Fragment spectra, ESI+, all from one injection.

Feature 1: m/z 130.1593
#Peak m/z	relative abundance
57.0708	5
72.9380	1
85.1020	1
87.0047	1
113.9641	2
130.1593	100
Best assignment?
The ion is C8H20N+. Likely class: Organonitrogen compounds. Estimated probability 0.97. Elutes at 12.7 min. CE 60.
Peak formulas, by exact mass: 130.1593 C8H20N+ precursor | 85.1020 C6H13+ (C2H7N lost) | 57.0708 C4H9+ (C4H11N lost)

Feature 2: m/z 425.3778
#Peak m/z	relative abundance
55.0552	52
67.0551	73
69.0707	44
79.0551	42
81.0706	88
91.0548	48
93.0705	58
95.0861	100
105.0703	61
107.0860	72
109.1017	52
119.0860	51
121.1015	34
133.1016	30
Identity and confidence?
The ion is C30H49O+. Estimated probability 1.00. Elutes at 11.8 min. CE 60.
Peak formulas, by exact mass: 133.1016 C10H13+ | 121.1015 C9H13+ | 119.0860 C9H11+ | 109.1017 C8H13+ | 107.0860 C8H11+ | 105.0703 C8H9+ | 95.0861 C7H11+ | 93.0705 C7H9+ | 91.0548 C7H7+ | 81.0706 C6H9+ | 79.0551 C6H7+ | 69.0707 C5H9+ | 67.0551 C5H7+ | 55.0552 C4H7+

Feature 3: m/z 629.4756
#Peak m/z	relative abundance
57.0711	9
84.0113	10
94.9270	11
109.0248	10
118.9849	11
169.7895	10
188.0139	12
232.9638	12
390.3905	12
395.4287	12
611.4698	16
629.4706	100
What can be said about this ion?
Not annotated. Elutes at 12.1 min. CE 60.

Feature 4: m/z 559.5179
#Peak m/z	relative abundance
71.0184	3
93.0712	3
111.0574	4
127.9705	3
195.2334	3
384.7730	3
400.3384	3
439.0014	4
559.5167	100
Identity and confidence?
Unknown. Elutes at 12.6 min. CE 60.

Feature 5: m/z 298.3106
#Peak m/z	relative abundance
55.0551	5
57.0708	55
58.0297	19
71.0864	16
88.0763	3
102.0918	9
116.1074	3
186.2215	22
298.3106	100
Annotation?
Ion C19H40NO+, likely [M+H]+ of C19H39NO; structure open. Likely class: Fatty Acyls. Estimated probability 0.98. Elutes at 12.1 min. CE 60.
Structure candidates for C19H39NO [M+H]+, most likely first: N-methyloctadecanamide, CCCCCCCCCCCCCCCCCC(=O)NC: 0.14 | not listed: 0.86
Peak formulas, by exact mass: 298.3106 C19H40NO+ precursor | 116.1074 C6H14NO+ (C13H26 lost) | 102.0918 C5H12NO+ (C14H28 lost) | 88.0763 C4H10NO+ | 71.0864 C5H11+ | 58.0297 C2H4NO+ | 57.0708 C4H9+ | 55.0551 C4H7+

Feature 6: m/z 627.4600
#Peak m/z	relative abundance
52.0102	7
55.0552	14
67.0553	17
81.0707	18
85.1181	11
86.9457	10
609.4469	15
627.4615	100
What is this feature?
No confident match or formula. Elutes at 11.9 min. CE 60.

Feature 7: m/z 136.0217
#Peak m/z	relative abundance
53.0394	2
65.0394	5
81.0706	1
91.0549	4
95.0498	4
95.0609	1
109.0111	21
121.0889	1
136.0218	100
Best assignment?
The ion is C7H6NS+. Likely class: Benzothiazoles. Estimated probability 1.00. Elutes at 12.0 min. CE 60.
Peak formulas, by exact mass: 136.0218 C7H6NS+ precursor | 109.0111 C6H5S+ (HCN lost) | 65.0394 C5H5+ (C2HNS lost)

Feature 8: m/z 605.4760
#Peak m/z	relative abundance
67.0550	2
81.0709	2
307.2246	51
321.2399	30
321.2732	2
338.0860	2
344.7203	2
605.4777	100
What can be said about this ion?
Unassigned. Elutes at 12.4 min. CE 60.

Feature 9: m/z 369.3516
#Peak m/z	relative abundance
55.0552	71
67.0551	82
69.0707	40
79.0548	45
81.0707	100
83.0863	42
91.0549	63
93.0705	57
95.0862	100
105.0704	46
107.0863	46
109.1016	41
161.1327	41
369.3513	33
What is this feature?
The ion is C27H45+. Likely class: Steroids and steroid derivatives. Estimated probability 1.00. Elutes at 12.5 min. CE 60.
Peak formulas, by exact mass: 369.3513 C27H45+ precursor | 161.1327 C12H17+ | 109.1016 C8H13+ | 107.0863 C8H11+ | 105.0704 C8H9+ | 95.0862 C7H11+ | 93.0705 C7H9+ | 91.0549 C7H7+ | 83.0863 C6H11+ | 81.0707 C6H9+ | 79.0548 C6H7+ | 69.0707 C5H9+ | 67.0551 C5H7+ | 55.0552 C4H7+

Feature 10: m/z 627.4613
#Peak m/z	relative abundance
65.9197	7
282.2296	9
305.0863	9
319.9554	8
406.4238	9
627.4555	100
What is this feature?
No annotation. Elutes at 12.7 min. CE 60.

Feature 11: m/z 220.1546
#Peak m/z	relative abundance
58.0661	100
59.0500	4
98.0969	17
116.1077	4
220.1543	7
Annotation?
The ion is C10H22NO4+. Estimated probability 0.99. Elutes at 12.9 min. CE 60.
Peak formulas, by exact mass: 220.1543 C10H22NO4+ precursor | 116.1077 C6H14NO+ (C4H8O3 lost) | 98.0969 C6H12N+ (C4H10O4 lost) | 58.0661 C3H8N+ (C7H14O4 lost)

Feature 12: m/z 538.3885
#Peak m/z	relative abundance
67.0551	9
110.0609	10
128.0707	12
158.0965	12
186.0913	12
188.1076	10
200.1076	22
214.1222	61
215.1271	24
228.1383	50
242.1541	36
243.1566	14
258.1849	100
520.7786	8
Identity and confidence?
No confident match or formula. Elutes at 12.2 min. CE 60.

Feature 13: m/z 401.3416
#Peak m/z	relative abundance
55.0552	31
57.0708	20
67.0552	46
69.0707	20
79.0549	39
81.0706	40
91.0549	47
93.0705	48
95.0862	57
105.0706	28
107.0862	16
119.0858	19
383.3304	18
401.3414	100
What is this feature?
The ion is C27H45O2+. Likely class: Steroids and steroid derivatives. Estimated probability 1.00. Elutes at 12.5 min. CE 60.
Structure candidates for C27H44O2 [M+H]+, most likely first: alfacalcidol, C=C1C(=CC=C2CCCC3(C)C2CCC3C(C)CCCC(C)C)CC(O)CC1O: 0.20 | Calcidiol, C=C1CCC(O)CC1=CC=C1CCCC2(C)C1CCC2C(C)CCCC(C)(C)O: 0.09 | C=C1C(=CC=C2CCCC3(C)C2CCC3C(C)CCCC(C)(C)O)CCCC1O: 0.06 | C=C1CC(O)C(O)CC1=CC=C1CCCC2(C)C1CCC2C(C)CCCC(C)C: 0.06 | not listed: 0.59
Peak formulas, by exact mass: 401.3414 C27H45O2+ precursor | 119.0858 C9H11+ | 107.0862 C8H11+ | 105.0706 C8H9+ | 95.0862 C7H11+ | 93.0705 C7H9+ | 91.0549 C7H7+ | 81.0706 C6H9+ | 79.0549 C6H7+ | 69.0707 C5H9+ | 67.0552 C5H7+ | 57.0708 C4H9+ | 55.0552 C4H7+

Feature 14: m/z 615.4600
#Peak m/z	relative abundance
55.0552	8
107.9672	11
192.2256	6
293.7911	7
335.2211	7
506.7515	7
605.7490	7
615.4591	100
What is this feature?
Not annotated. Elutes at 12.1 min. CE 60.

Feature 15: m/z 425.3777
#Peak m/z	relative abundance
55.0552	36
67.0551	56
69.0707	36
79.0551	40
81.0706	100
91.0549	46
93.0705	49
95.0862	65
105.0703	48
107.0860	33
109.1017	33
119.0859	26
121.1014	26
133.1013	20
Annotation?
The ion is C30H49O+. Estimated probability 1.00. Elutes at 12.3 min. CE 60.
Peak formulas, by exact mass: 133.1013 C10H13+ | 121.1014 C9H13+ | 119.0859 C9H11+ | 109.1017 C8H13+ | 107.0860 C8H11+ | 105.0703 C8H9+ | 95.0862 C7H11+ | 93.0705 C7H9+ | 91.0549 C7H7+ | 81.0706 C6H9+ | 79.0551 C6H7+ | 69.0707 C5H9+ | 67.0551 C5H7+ | 55.0552 C4H7+

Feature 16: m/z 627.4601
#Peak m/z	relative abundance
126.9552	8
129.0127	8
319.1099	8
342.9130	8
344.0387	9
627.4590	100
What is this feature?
No annotation. Elutes at 12.9 min. CE 60.

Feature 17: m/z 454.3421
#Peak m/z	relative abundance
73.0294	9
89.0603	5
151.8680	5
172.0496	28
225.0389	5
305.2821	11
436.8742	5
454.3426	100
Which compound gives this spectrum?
No confident match or formula. Elutes at 11.8 min. CE 60.

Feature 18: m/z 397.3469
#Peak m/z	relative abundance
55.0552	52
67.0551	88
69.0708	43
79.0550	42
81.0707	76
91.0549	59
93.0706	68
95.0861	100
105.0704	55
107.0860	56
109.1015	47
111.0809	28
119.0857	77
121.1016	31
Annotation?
The ion is C28H45O+. Estimated probability 1.00. Elutes at 12.7 min. CE 60.
Structure candidates for C28H44O [M+H]+, most likely first: Vitamin D2, C=C1CCC(O)CC1=CC=C1CCCC2(C)C1CCC2C(C)C=CC(C)C(C)C: 0.19 | C=C1C(=O)CCCCC1=CC=C1CCCC2(C)C1CCC2C(C)CCCC(C)C: 0.04 | not listed: 0.77
Peak formulas, by exact mass: 121.1016 C9H13+ | 119.0857 C9H11+ | 111.0809 C7H11O+ | 109.1015 C8H13+ | 107.0860 C8H11+ | 105.0704 C8H9+ | 95.0861 C7H11+ | 93.0706 C7H9+ | 91.0549 C7H7+ | 81.0707 C6H9+ | 79.0550 C6H7+ | 69.0708 C5H9+ | 67.0551 C5H7+ | 55.0552 C4H7+

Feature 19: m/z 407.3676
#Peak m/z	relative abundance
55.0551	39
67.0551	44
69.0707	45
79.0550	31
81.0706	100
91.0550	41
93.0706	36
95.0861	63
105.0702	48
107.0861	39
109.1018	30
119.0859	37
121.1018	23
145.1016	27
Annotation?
The ion is C30H47+. Estimated probability 0.91. Elutes at 11.9 min. CE 60.
Peak formulas, by exact mass: 145.1016 C11H13+ | 121.1018 C9H13+ | 119.0859 C9H11+ | 109.1018 C8H13+ | 107.0861 C8H11+ | 105.0702 C8H9+ | 95.0861 C7H11+ | 93.0706 C7H9+ | 91.0550 C7H7+ | 81.0706 C6H9+ | 79.0550 C6H7+ | 69.0707 C5H9+ | 67.0551 C5H7+ | 55.0551 C4H7+

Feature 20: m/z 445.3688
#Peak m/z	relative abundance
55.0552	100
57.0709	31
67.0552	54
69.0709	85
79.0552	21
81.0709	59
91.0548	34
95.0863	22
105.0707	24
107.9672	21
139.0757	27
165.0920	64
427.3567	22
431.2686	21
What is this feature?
The ion is C29H49O3+. Likely class: Prenol lipids. Estimated probability 0.99. Elutes at 12.1 min. CE 60.
Peak formulas, by exact mass: 165.0920 C10H13O2+ | 139.0757 C8H11O2+ | 105.0707 C8H9+ | 95.0863 C7H11+ | 91.0548 C7H7+ | 81.0709 C6H9+ | 79.0552 C6H7+ | 69.0709 C5H9+ | 67.0552 C5H7+ | 57.0709 C4H9+ | 55.0552 C4H7+

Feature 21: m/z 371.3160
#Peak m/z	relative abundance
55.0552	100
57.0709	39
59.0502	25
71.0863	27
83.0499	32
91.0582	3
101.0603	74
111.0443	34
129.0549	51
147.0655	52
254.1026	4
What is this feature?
Level 2: Di(2-ethylhexyl) adipate | C22H42O4 | [M+H]+ | CCCCC(CC)COC(=O)CCCCC(=O)OCC(CC)CCCC. (Fatty Acyls). Elutes at 12.7 min. CE 60.
Peak formulas, by exact mass: 129.0549 C6H9O3+ | 111.0443 C6H7O2+ | 101.0603 C5H9O2+ | 83.0499 C5H7O+ | 71.0863 C5H11+ | 59.0502 C3H7O+ | 57.0709 C4H9+ | 55.0552 C4H7+

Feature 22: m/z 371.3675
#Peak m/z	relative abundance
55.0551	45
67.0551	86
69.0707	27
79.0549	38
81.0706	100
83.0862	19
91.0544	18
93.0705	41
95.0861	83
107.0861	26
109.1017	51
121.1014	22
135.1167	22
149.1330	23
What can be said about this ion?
The ion is C27H47+. Estimated probability 0.90. Elutes at 12.2 min. CE 60.
Peak formulas, by exact mass: 149.1330 C11H17+ | 135.1167 C10H15+ | 121.1014 C9H13+ | 109.1017 C8H13+ | 107.0861 C8H11+ | 95.0861 C7H11+ | 93.0705 C7H9+ | 91.0544 C7H7+ | 83.0862 C6H11+ | 81.0706 C6H9+ | 79.0549 C6H7+ | 69.0707 C5H9+ | 67.0551 C5H7+ | 55.0551 C4H7+

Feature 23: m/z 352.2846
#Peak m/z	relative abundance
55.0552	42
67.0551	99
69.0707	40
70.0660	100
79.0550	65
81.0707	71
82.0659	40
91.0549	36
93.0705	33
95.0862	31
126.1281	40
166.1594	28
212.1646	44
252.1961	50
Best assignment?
The ion is C21H38NO3+. Estimated probability 1.00. Elutes at 12.3 min. CE 60.
Peak formulas, by exact mass: 166.1594 C11H20N+ (C10H18O3 lost) | 126.1281 C8H16N+ | 95.0862 C7H11+ | 93.0705 C7H9+ | 91.0549 C7H7+ | 82.0659 C5H8N+ | 81.0707 C6H9+ | 79.0550 C6H7+ | 70.0660 C4H8N+ | 69.0707 C5H9+ | 67.0551 C5H7+ | 55.0552 C4H7+

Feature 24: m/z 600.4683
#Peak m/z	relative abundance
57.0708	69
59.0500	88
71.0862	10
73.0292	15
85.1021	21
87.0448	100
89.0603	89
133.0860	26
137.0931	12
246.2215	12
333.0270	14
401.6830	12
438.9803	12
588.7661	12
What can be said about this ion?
[M+NH4]+ of C30H62O10: Polidocanol, CCCCCCCCCCCCOCCOCCOCCOCCOCCOCCOCCOCCOCCO, or an isomer much like it. Likely class: Organooxygen compounds. Estimated probability 0.97. Elutes at 13.0 min. CE 60.
Structure candidates for C30H62O10 [M+NH4]+, most likely first: Polidocanol, CCCCCCCCCCCCOCCOCCOCCOCCOCCOCCOCCOCCOCCO: 0.46 | not listed: 0.54
Peak formulas, by exact mass: 133.0860 C6H13O3+ | 89.0603 C4H9O2+ | 87.0448 C4H7O2+ | 85.1021 C6H13+ | 73.0292 C3H5O2+ | 71.0862 C5H11+ | 59.0500 C3H7O+ | 57.0708 C4H9+

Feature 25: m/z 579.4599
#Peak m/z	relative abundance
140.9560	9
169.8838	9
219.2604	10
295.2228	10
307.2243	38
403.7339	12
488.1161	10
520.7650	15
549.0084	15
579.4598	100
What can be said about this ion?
Unassigned. Elutes at 12.2 min. CE 60.

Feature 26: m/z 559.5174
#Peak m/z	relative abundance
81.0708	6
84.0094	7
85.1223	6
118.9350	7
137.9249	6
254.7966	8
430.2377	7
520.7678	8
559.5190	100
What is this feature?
Not annotated. Elutes at 12.9 min. CE 60.

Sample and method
Mass spectrometer: Thermo Q Exactive Orbitrap
Run type: pooled QC
Sample: material: Feces; chromatography: Reversed phase; ACQUITY UPLC HSS T3 (100 x 2.1mm, 1.8um); duration: 2 weeks
Dataset: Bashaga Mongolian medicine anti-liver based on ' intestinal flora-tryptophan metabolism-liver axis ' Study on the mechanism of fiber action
